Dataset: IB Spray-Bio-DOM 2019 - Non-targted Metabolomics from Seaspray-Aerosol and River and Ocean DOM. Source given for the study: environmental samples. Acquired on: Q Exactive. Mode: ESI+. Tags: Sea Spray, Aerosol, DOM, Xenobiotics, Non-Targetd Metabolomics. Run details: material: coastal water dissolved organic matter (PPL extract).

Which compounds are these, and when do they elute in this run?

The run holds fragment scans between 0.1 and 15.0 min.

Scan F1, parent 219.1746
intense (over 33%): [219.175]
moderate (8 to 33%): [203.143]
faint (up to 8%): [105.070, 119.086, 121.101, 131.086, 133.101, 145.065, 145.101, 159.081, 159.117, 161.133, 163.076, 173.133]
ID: Composition C15H23O+; not identified further. (p = 1.00). Retention time: 9.0 min.
Peak assignments: 105.070 = C8H9+ (loss of C7H14O) | 119.086 = C9H11+ (loss of C6H12O) | 121.101 = C9H13+ (loss of C6H10O) | 131.086 = C10H11+ (loss of C5H12O) | 133.101 = C10H13+ (loss of C5H10O) | 145.101 = C11H13+ (loss of C4H10O) | 159.117 = C12H15+ (loss of C3H8O) | 161.133 = C12H17+ (loss of C3H6O) | 173.133 = C13H17+ (loss of C2H6O) | 203.143 = C14H19O+ (loss of CH4) | 219.175 = C15H23O+ (precursor)

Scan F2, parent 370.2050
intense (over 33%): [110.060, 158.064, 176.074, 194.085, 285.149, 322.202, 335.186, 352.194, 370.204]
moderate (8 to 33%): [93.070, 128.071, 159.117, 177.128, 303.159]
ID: Composition C19H32NO4S+; not identified further. (p = 0.96). Retention time: 9.1 min.
Peak assignments: 93.070 = C7H9+ | 110.060 = C6H8NO+ | 128.071 = C6H10NO2+ | 158.064 = C7H12NOS+ | 159.117 = C12H15+ | 176.074 = C7H14NO2S+ (loss of C12H18O2) | 177.128 = C12H17O+ (loss of C7H15NO3S) | 194.085 = C7H16NO3S+ (loss of C12H16O) | 322.202 = C18H28NO4+ (loss of CH4S) | 352.194 = C19H30NO3S+ (loss of H2O) | 370.204 = C19H32NO4S+ (precursor)

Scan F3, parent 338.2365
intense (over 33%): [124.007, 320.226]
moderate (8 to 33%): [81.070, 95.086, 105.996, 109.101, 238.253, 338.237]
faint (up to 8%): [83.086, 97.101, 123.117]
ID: Likely formula C16H35NO4S ([M+H]+, ion C16H36NO4S+). Likely class: Organic sulfonic acids and derivatives. (p = 0.98). Retention time: 9.5 min.
Possible structures for C16H35NO4S [M+H]+ (probability): 0.14 CCCCCCCCCCCCCC(O)C(N)CS(=O)(=O)O (in silico) | 0.04 CCCCCCCCCCCCC(O)CC(N)CS(=O)(=O)O (in silico) | 0.82 not listed
Peak assignments: 81.070 = C6H9+ | 83.086 = C6H11+ | 95.086 = C7H11+ | 97.101 = C7H13+ | 105.996 = C2H4NO2S+ | 109.101 = C8H13+ | 123.117 = C9H15+ | 124.007 = C2H6NO3S+ | 238.253 = C16H32N+ (loss of H4O4S) | 320.226 = C16H34NO3S+ (loss of H2O) | 338.237 = C16H36NO4S+ (precursor)

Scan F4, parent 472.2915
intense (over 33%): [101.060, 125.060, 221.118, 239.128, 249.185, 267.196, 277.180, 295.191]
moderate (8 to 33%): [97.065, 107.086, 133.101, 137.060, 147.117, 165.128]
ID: Likely formula C24H38O8 ([M+NH4]+, ion C24H42NO8+). (p = 0.93). Retention time: 8.9 min.
Peak assignments: 97.065 = C6H9O+ | 101.060 = C5H9O2+ | 107.086 = C8H11+ | 125.060 = C7H9O2+ | 133.101 = C10H13+ | 137.060 = C8H9O2+ | 147.117 = C11H15+ | 165.128 = C11H17O+ | 221.118 = C13H17O3+ | 239.128 = C13H19O4+ | 249.185 = C16H25O2+ | 267.196 = C16H27O3+ | 277.180 = C17H25O3+ (loss of C7H17NO5) | 295.191 = C17H27O4+ (loss of C7H15NO4)

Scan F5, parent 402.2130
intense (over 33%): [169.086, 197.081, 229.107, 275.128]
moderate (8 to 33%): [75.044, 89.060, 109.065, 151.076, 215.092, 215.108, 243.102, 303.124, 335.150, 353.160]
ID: Likely formula C19H28O8 ([M+NH4]+, ion C19H32NO8+). (p = 0.99). Retention time: 9.2 min.
Peak assignments: 75.044 = C3H7O2+ | 89.060 = C4H9O2+ | 109.065 = C7H9O+ | 151.076 = C9H11O2+ | 169.086 = C9H13O3+ | 197.081 = C10H13O4+ | 215.092 = C10H15O5+ (loss of C9H17NO3) | 229.107 = C11H17O5+ (loss of C8H15NO3) | 275.128 = C16H19O4+ (loss of C3H13NO4) | 303.124 = C17H19O5+ (loss of C2H13NO3) | 335.150 = C18H23O6+ (loss of CH9NO2) | 353.160 = C18H25O7+ (loss of CH7NO)

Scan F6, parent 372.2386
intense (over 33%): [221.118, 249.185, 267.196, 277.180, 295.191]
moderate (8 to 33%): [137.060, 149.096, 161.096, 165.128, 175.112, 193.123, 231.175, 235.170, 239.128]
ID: Likely formula C19H30O6 ([M+NH4]+, ion C19H34NO6+). (p = 0.97). Retention time: 9.4 min.
Peak assignments: 137.060 = C8H9O2+ | 149.096 = C10H13O+ | 161.096 = C11H13O+ | 165.128 = C11H17O+ | 175.112 = C12H15O+ (loss of C7H19NO5) | 193.123 = C12H17O2+ (loss of C7H17NO4) | 231.175 = C16H23O+ (loss of C3H11NO5) | 235.170 = C15H23O2+ (loss of C4H11NO4) | 239.128 = C13H19O4+ (loss of C6H15NO2) | 249.185 = C16H25O2+ (loss of C3H9NO4) | 267.196 = C16H27O3+ (loss of C3H7NO3) | 277.180 = C17H25O3+ (loss of C2H9NO3) | 295.191 = C17H27O4+ (loss of C2H7NO2)

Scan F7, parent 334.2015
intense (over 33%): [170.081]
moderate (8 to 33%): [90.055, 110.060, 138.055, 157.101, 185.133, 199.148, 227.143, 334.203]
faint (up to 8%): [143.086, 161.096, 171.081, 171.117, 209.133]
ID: Composition C19H28NO4+; not identified further. (p = 0.99). Retention time: 7.5 min.
Peak assignments: 90.055 = C3H8NO2+ | 110.060 = C6H8NO+ | 138.055 = C7H8NO2+ (loss of C12H20O2) | 143.086 = C11H11+ (loss of C8H17NO4) | 157.101 = C12H13+ (loss of C7H15NO4) | 161.096 = C11H13O+ (loss of C8H15NO3) | 170.081 = C8H12NO3+ (loss of C11H16O) | 171.081 = C12H11O+ (loss of C7H17NO3) | 171.117 = C13H15+ (loss of C6H13NO4) | 185.133 = C14H17+ (loss of C5H11NO4) | 199.148 = C15H19+ (loss of C4H9NO4) | 209.133 = C16H17+ (loss of C3H11NO4) | 227.143 = C16H19O+ (loss of C3H9NO3) | 334.203 = C19H28NO4+ (precursor)

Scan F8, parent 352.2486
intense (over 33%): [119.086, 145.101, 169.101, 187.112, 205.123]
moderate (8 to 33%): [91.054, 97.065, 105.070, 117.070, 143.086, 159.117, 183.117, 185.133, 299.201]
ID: Likely formula C20H30O4 ([M+NH4]+, ion C20H34NO4+). (p = 0.99). Retention time: 9.3 min.
Peak assignments: 91.054 = C7H7+ | 97.065 = C6H9O+ | 105.070 = C8H9+ | 117.070 = C9H9+ | 119.086 = C9H11+ | 143.086 = C11H11+ | 145.101 = C11H13+ | 159.117 = C12H15+ (loss of C8H19NO4) | 169.101 = C13H13+ (loss of C7H21NO4) | 183.117 = C14H15+ (loss of C6H19NO4) | 185.133 = C14H17+ (loss of C6H17NO4) | 187.112 = C13H15O+ (loss of C7H19NO3) | 205.123 = C13H17O2+ (loss of C7H17NO2) | 299.201 = C20H27O2+ (loss of 2 H2O + NH3)

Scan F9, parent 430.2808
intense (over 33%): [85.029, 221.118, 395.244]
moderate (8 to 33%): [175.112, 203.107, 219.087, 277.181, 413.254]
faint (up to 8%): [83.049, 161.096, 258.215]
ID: Composition C22H40NO7+; not identified further. (p = 0.91). Retention time: 8.7 min.
Peak assignments: 83.049 = C5H7O+ | 85.029 = C4H5O2+ | 161.096 = C11H13O+ | 175.112 = C12H15O+ | 203.107 = C13H15O2+ | 219.087 = C9H15O6+ | 221.118 = C13H17O3+ | 395.244 = C22H35O6+ (loss of H2O + NH3) | 413.254 = C22H37O7+ (loss of NH3)

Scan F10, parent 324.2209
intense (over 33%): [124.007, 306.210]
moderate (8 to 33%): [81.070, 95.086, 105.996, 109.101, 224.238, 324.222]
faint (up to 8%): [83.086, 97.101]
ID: Likely formula C15H33NO4S ([M+H]+, ion C15H34NO4S+). Likely class: Organic sulfonic acids and derivatives. (p = 0.97). Retention time: 8.9 min.
Possible structures for C15H33NO4S [M+H]+ (probability): 0.13 CCCCCCCCCCCCC(O)C(N)CS(=O)(=O)O (in silico) | 0.03 CC(C)CCCCCCCCCC(O)C(N)CS(=O)(=O)O (in silico) | 0.84 not listed
Peak assignments: 81.070 = C6H9+ | 83.086 = C6H11+ | 95.086 = C7H11+ | 97.101 = C7H13+ | 105.996 = C2H4NO2S+ | 109.101 = C8H13+ | 124.007 = C2H6NO3S+ | 224.238 = C15H30N+ (loss of H4O4S) | 306.210 = C15H32NO3S+ (loss of H2O) | 324.222 = C15H34NO4S+ (precursor)
